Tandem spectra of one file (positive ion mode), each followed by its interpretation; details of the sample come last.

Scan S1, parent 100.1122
**Dominant, >60%** 83.0858 [C6H11+ loss of NH3] 100.1123 [precursor]
**Minor, 5-25%** 72.0529
**Trace, <5%** 71.0496 72.0448 72.0813 82.0371 82.0655 83.0129 83.0495
Call: Composition C6H14N+; not identified further. May be an in-source fragment. RT 4.3 min.

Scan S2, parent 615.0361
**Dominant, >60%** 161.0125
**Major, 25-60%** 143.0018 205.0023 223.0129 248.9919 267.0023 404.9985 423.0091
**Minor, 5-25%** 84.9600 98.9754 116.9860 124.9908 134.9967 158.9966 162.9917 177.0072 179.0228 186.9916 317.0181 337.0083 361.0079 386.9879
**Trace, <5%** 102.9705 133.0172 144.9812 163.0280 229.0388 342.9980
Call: No annotation. RT 4.4 min.

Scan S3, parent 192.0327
**Dominant, >60%** 146.0273 [C5H8NO2S+ loss of CH2O2]
**Major, 25-60%** 88.0395 [C3H6NO2+] 100.0217 [C4H6NS+ loss of C2H4O4]
**Minor, 5-25%** 86.9901 [C3H3OS+] 105.0007 [C3H5O2S+ loss of C3H5NO2] 146.0598 147.0681 148.0759 192.0332 [precursor]
**Trace, <5%** 101.0057 118.0653 120.0810 128.0167 129.0007 [C5H5O2S+ loss of CH5NO2] 133.0651 146.0969 147.0112 164.0707 170.0928 174.0543 175.0063
Call: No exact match. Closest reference: a known compound, CC(NC(CS)C(=O)O)C(=O)O ([M+H]+ 194.0482), shifted by -2.0157 (-H2). So [M+H]+ of C6H9NO4S. Most simply two fewer hydrogens (one more ring or double bond), position undetermined. The formula is firmer than the structure. RT 5.0 min.

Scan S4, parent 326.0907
**Dominant, >60%** 81.0338 [C5H5O+] 290.0693 [C11H16NO6S+ loss of 2 H2O]
**Major, 25-60%** 133.0320 [C5H9O2S+] 226.0538 [C10H12NO3S+]
**Minor, 5-25%** 70.0655 [C4H8N+] 72.0811 [C4H10N+] 75.0267 [C3H7S+] 87.0266 [C4H7S+] 97.0287 [C5H5O2+] 104.0531 [C4H10NS+] 118.0864 [C5H12NO2+] 125.0235 [C6H5O3+] 134.0602 [C8H8NO+] 141.0184 [C6H5O4+] 150.0587 [C5H12NO2S+] 178.0502 [C9H8NO3+] 181.0974 209.0927 214.0718 [C9H12NO5+] 234.0605 [C8H12NO7+ loss of C3H8OS] 244.0641 [C10H14NO4S+ loss of CH6O4] 262.0750 [C10H16NO5S+ loss of CH2O2 + H2O] 272.0590 [C11H14NO5S+ loss of 3 H2O] 280.0855 [C10H18NO6S+ loss of CH2O2] 308.0797 [C11H18NO7S+ loss of H2O] 326.0910 [precursor]
**Trace, <5%** 85.0287 [C4H5O2+] 216.0510 [C8H10NO6+]
Call: Ion C11H20NO8S+, likely [M+H]+ of C11H19NO8S; structure open. Class: Carboxylic acids and derivatives. RT 3.8 min.
Ranked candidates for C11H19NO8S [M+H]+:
  CSCCC(NC(=O)C1OC(O)C(O)C(O)C1O)C(=O)O (in silico): 0.17
  other: 0.83

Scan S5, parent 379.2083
**Dominant, >60%** 295.1651 [C15H23N2O4+ loss of CH8O4]
**Major, 25-60%** 72.0812 [C4H10N+] 150.0916 [C9H12NO+] 343.1872 [C16H27N2O6+ loss of 2 H2O] 379.2093 [precursor]
**Minor, 5-25%** 70.0655 [C4H8N+] 114.0916 [C6H12NO+] 120.0809 [C8H10N+] 180.1021 [C10H14NO2+] 182.1178 [C10H16NO2+] 196.0972 [C10H14NO3+] 198.1126 [C10H16NO3+] 216.1234 [C10H18NO4+] 217.1551 [C10H21N2O3+] 249.1601 [C14H21N2O2+] 325.1759 [C16H25N2O5+ loss of 3 H2O] 361.0751 361.1979 [C16H29N2O7+ loss of H2O]
**Trace, <5%** 84.0809 [C5H10N+] 96.0446 112.0871 116.0709 [C5H10NO2+] 130.0504 154.0867 [C8H12NO2+] 158.0927 175.1195 204.0177 245.9909
Call: Ion C16H31N2O8+, likely [M+H]+ of C16H30N2O8; structure open. Class: Carboxylic acids and derivatives. RT 3.0 min.
Ranked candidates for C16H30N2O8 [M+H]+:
  CC(C)C(NC(=O)C(NCC(=O)C(O)C(O)C(O)CO)C(C)C)C(=O)O (in silico): 0.12
  CC(C)C(NC(=O)C(NCC1(O)OC(CO)C(O)C1O)C(C)C)C(=O)O (in silico): 0.04
  other: 0.84

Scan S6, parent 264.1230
**Dominant, >60%** 264.1232 [precursor]
**Major, 25-60%** 120.0809 [C8H10N+] 132.0809 [C9H10N+]
**Minor, 5-25%** 84.0446 [C4H6NO+] 85.0286 [C4H5O2+] 91.0544 [C7H7+] 105.0700 [C8H9+] 130.0653 [C9H8N+] 134.0963 [C9H12N+] 136.0395 [C7H6NO2+] 144.0810 [C10H10N+] 162.0914 [C10H12NO+] 177.0420 [C9H7NO3+•] 187.0301 246.1134 [C14H16NO3+ loss of H2O]
**Trace, <5%** 70.0655 [C4H8N+] 86.0966 [C5H12N+] 97.0286 [C5H5O2+] 99.0443 [C5H7O2+] 115.0544 [C9H7+] 117.0578 130.0507 [C5H8NO3+] 142.0325 143.0361 154.0504 [C7H8NO3+] 156.0802 [C11H10N+] 182.0446 [C8H8NO4+ loss of C6H10] 186.0917 [C12H12NO+ loss of C2H6O3]
Call: Composition C14H18NO4+; not identified further. RT 4.8 min.

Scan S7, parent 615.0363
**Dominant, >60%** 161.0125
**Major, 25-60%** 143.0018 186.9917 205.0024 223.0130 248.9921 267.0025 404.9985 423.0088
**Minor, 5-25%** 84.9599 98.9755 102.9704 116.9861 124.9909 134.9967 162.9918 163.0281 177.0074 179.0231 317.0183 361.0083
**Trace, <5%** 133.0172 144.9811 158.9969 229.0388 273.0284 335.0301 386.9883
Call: Unknown. RT 5.1 min.

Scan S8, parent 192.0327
**Dominant, >60%** 146.0273 [C5H8NO2S+ loss of CH2O2]
**Major, 25-60%** 88.0395 [C3H6NO2+] 100.0217 [C4H6NS+ loss of C2H4O4]
**Minor, 5-25%** 86.9901 [C3H3OS+] 105.0006 [C3H5O2S+ loss of C3H5NO2] 148.0759 192.0331 [precursor]
**Trace, <5%** 101.0058 120.0809 128.0166 129.0007 [C5H5O2S+ loss of CH5NO2] 146.0593 146.0965 147.0113 147.0682 175.0063
Call: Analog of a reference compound (CC(NC(CS)C(=O)O)C(=O)O); mass difference -2.0157, -H2. Ion C6H10NO4S+, neutral C6H9NO4S. Most simply two fewer hydrogens (one more ring or double bond), position undetermined. The link is tentative. RT 4.5 min.

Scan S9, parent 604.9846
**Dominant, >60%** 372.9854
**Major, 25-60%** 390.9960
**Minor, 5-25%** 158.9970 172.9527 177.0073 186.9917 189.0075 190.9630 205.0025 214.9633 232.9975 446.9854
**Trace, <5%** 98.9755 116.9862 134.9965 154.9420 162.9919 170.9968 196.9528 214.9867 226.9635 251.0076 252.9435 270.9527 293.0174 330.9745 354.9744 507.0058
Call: Unknown. RT 3.7 min.

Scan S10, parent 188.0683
**Dominant, >60%** 128.0708 [C6H10NO2+ loss of C3HNa]
**Major, 25-60%** 87.0443 [C4H7O2+] 170.0816 188.0708
**Minor, 5-25%** 72.0448 [C3H6NO+] 73.0289 [C3H5O2+] 81.0338 [C5H5O+] 82.0654 [C5H8N+] 84.0447 [C4H6NO+] 84.0811 [C5H10N+] 86.0603 [C4H8NO+] 95.0493 [C6H7O+ loss of C3H4NNaO] 98.0602 [C5H8NO+ loss of C4H3NaO] 100.0758 [C5H10NO+ loss of C4HNaO] 102.0551 [C4H8NO2+ loss of C5H3Na] 102.0914 110.0604 [C6H8NO+ loss of C3H3NaO] 132.0116 142.0691 142.0867 142.1231 145.0321 146.0601 [C9H8NO+ loss of H3NaO] 146.0814 160.0762 170.1175
**Trace, <5%** 132.0812 160.0971
Call: Composition C9H11NNaO2+; not identified further. This ion alone may not settle the call. RT 3.6 min.

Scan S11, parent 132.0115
**Dominant, >60%** 86.0061 [C3H4NS+ loss of CH2O2]
**Minor, 5-25%** 86.0966 132.0116 [precursor]
**Trace, <5%** 104.0577
Call: Ion C4H6NO2S+, likely [M+H]+ of C4H5NO2S; structure open. RT 4.0 min.

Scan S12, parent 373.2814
**Dominant, >60%** 86.0966 [C5H12N+] 144.1022 [C7H14NO2+] 161.1288 [C7H17N2O2+]
**Major, 25-60%** 72.0812 [C4H10N+] 84.0810 [C5H10N+] 185.1651 [C10H21N2O+] 373.2864
**Minor, 5-25%** 70.0655 [C4H8N+] 129.1024 [C6H13N2O+] 213.1606 [C11H21N2O2+] 274.2128 [C13H28N3O3+ loss of C5H9NO]
**Trace, <5%** 112.0870 130.0867 [C6H12NO2+] 147.0766 [C5H11N2O3+] 147.1129 [C6H15N2O2+] 225.1717 [C11H21N4O+] 260.1977 [C12H26N3O3+]
Call: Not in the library, but it fragments like leucylvalyllysine (CC(C)CC(N)C(=O)NC(C(=O)NC(CCCCN)C(=O)O)C(C)C) offset by +14.0157 = +CH2. So [M+H]+ of C18H36N4O4. Probably one more CH2 (methylated form or homolog); the site is not known. The scaffold is a hypothesis. RT 5.8 min.

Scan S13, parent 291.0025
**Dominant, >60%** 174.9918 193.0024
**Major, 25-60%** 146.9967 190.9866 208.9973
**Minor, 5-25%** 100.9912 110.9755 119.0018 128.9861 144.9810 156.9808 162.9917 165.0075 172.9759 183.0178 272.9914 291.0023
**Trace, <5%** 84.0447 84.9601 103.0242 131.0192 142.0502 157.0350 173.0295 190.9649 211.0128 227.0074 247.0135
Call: No confident match or formula. RT 2.4 min.

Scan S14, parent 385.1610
**Dominant, >60%** 120.0809 [C8H10N+] 301.1181 [C16H17N2O4+ loss of CH8O4]
**Major, 25-60%** 198.0916 [C13H12NO+] 349.1401 [C17H21N2O6+ loss of 2 H2O]
**Minor, 5-25%** 70.0654 [C4H8N+] 91.0543 [C7H7+] 97.0286 [C5H5O2+] 130.0653 [C9H8N+] 132.0812 [C9H10N+] 143.0858 [C11H11+] 154.0502 [C7H8NO3+] 171.0806 [C12H11O+] 202.0873 [C12H12NO2+] 223.1083 [C11H15N2O3+] 228.1024 [C14H14NO2+] 246.1123 [C14H16NO3+] 264.1227 [C14H18NO4+] 331.1293 [C17H19N2O5+ loss of 3 H2O] 367.1503 [C17H23N2O7+ loss of H2O]
**Trace, <5%** 81.0338 85.0286 105.0699 [C8H9+] 144.0806 [C10H10N+] 153.0703 202.0709 233.0921 283.1064 313.1184 [C17H17N2O4+ loss of H8O4]
Call: Ion C17H25N2O8+, likely [M+H]+ of C17H24N2O8; structure open. Class: Carboxylic acids and derivatives. RT 5.3 min.
Ranked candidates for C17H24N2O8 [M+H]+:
  O=C(O)CNC(=O)C(Cc1ccccc1)NCC(=O)C(O)C(O)C(O)CO (in silico): 0.09
  O=C(O)CNC(=O)C(Cc1ccccc1)NCC1(O)OC(CO)C(O)C1O (in silico): 0.06
  other: 0.85

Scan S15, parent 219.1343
**Dominant, >60%** 86.0967 [C5H12N+] 132.1021 [C6H14NO2+ loss of C3H5NO2]
**Major, 25-60%** 173.1288 [C8H17N2O2+ loss of CH2O2]
**Minor, 5-25%** 87.0555 [C3H7N2O+] 128.1071 132.9585 201.1245 [C9H17N2O3+ loss of H2O] 219.1339 [precursor]
**Trace, <5%** 84.0446 [C4H6NO+] 86.0603 [C4H8NO+] 97.0286 106.0500 130.0502 [C5H8NO3+ loss of C4H11NO] 146.0601 150.9694 156.0658 [C7H10NO3+ loss of C2H9NO] 174.0551
Call: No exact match. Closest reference: Gly-Ile, CCC(C)C(NC(=O)CN)C(=O)O ([M+H]+ 189.1234), shifted by +30.0106 (+CH2O). Likely C9H18N2O4, observed as [M+H]+. Treat the relationship as a lead only. RT 2.6 min.

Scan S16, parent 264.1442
**Dominant, >60%** 200.1284 [C10H18NO3+ loss of CH2O2 + H2O] 246.1339 [C11H20NO5+ loss of H2O]
**Major, 25-60%** 86.0967 [C5H12N+] 228.1235 [C11H18NO4+ loss of 2 H2O]
**Minor, 5-25%** 72.0812 [C4H10N+] 84.0446 [C4H6NO+] 85.0286 [C4H5O2+] 87.0317 88.0395 [C3H6NO2+] 95.0129 [C5H3O2+] 97.0286 [C5H5O2+] 98.0966 [C6H12N+] 113.0235 [C5H5O3+] 114.0552 [C5H8NO2+] 122.0273 128.1072 [C7H14NO+] 131.0579 143.0341 [C6H7O4+] 182.1180 [C10H16NO2+ loss of CH6O4] 187.0029 205.0135 218.1392 [C10H20NO4+ loss of CH2O2]
**Trace, <5%** 115.0393 [C5H7O3+] 130.0503 [C5H8NO3+] 132.1020 133.0498 144.1020 164.1077
Call: Ion C11H22NO6+, likely [M+H]+ of C11H21NO6; structure open. Class: Carboxylic acids and derivatives. RT 2.2 min.
Ranked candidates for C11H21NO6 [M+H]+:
  CC(C)CC(NCC(=O)C(O)C(O)CO)C(=O)O: 0.19
  CC(C)CC(NCC1(O)OCC(O)C1O)C(=O)O (in silico): 0.06
  other: 0.75

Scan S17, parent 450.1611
**Dominant, >60%** 136.0760 165.0551 [C9H9O3+] 182.0816 [C9H12NO3+]
**Major, 25-60%** 123.0443 [C7H7O2+]
**Minor, 5-25%** 91.0543 [C7H7+] 119.0494 [C8H7O+] 147.0443 [C9H7O2+]
**Trace, <5%** 70.0656 95.0492 172.1087 288.2037 330.2136 414.2360
Call: The ion is best explained as C18H28NO12+. RT 2.0 min.

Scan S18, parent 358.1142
**Dominant, >60%** 107.0493 [C7H7O+] 322.0924 [C15H16NO7+ loss of 2 H2O] 322.1292
**Major, 25-60%** 70.0655 [C4H8N+] 96.0445 [C5H6NO+] 119.0493 [C8H7O+] 123.0442 [C7H7O2+] 136.0759 [C8H10NO+] 137.0599 [C8H9O2+] 146.0603 [C9H8NO+] 147.0442 [C9H7O2+] 148.0758 [C9H10NO+] 152.0344 [C7H6NO3+] 165.0550 [C9H9O3+] 179.0706 [C10H11O3+] 198.0399 [C8H8NO5+] 294.0972 [C14H16NO6+ loss of CH2O2 + H2O] 312.1075 [C14H18NO7+ loss of CH2O2] 340.1031 [C15H18NO8+ loss of H2O] 340.1408
**Minor, 5-25%** 97.0286 [C5H5O2+] 121.0650 [C8H9O+] 158.0451 [C6H8NO4+] 160.0761 [C10H10NO+] 183.1495 196.0969 [C10H14NO3+] 214.0866 [C13H12NO2+] 358.1134 [precursor]
Call: Ion C15H20NO9+, likely [M+H]+ of C15H19NO9; structure open. Class: Carboxylic acids and derivatives. RT 5.0 min.
Ranked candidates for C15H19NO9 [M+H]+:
  O=C(O)C(Cc1ccc(O)cc1)NC(=O)C1OC(O)C(O)C(O)C1O (in silico): 0.17
  other: 0.83

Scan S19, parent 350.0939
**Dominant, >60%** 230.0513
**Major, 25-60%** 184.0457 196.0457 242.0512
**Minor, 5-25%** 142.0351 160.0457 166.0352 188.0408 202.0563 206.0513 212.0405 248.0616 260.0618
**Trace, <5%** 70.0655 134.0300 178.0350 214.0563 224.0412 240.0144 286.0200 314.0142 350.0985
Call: Unknown. RT 1.4 min.

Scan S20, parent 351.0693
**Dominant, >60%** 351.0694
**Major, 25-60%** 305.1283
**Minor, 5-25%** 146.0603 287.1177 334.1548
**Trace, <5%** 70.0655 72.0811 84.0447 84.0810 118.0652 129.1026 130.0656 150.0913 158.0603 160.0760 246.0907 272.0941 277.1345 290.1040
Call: Unknown. RT 1.2 min.

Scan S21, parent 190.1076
**Dominant, >60%** 85.0650 [C5H9O+] 102.0915 [C5H12NO+ loss of C3H4O3] 144.1021 [C7H14NO2+ loss of CH2O2]
**Major, 25-60%** 84.0810 [C5H10N+] 148.0970 [C6H14NO3+ loss of C2H2O]
**Minor, 5-25%** 86.0602 172.0973 [C8H14NO3+ loss of H2O] 190.1074 [precursor]
**Trace, <5%** 81.0337 87.0443 88.0758 112.0759 126.0915 [C7H12NO+ loss of CH2O2 + H2O] 130.0865 [C6H12NO2+ loss of C2H4O2] 131.0704 148.0759 154.0869 [C8H12NO2+ loss of 2 H2O] 162.0917 172.0760
Call: Level 3: related to the [M+H]+ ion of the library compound, CC(=O)NC(CCCCNC(C)C(=O)O)C(=O)O, with -C3H5NO (-71.0371 Da). Formula C8H15NO4, [M+H]+. The formula is firmer than the structure. RT 5.4 min.

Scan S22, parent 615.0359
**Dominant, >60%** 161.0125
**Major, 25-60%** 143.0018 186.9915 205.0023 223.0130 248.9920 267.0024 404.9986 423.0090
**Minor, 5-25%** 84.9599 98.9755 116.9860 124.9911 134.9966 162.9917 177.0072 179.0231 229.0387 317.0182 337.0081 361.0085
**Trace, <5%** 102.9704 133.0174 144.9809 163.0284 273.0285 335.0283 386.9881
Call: Unassigned. RT 4.8 min.

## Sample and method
Organism or sample type: Solanum lycopersicum
Instrument: Q Exactive
Study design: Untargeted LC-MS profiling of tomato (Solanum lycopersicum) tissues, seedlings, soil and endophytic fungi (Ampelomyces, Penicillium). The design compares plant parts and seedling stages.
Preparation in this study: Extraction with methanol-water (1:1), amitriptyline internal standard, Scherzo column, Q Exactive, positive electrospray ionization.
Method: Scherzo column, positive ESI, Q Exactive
Extract: methanol-water (1:1)
Material: Placenta
Dataset: Tomato Endophyte Positive Mode
Tags: Tomato, Endophyte
Accession: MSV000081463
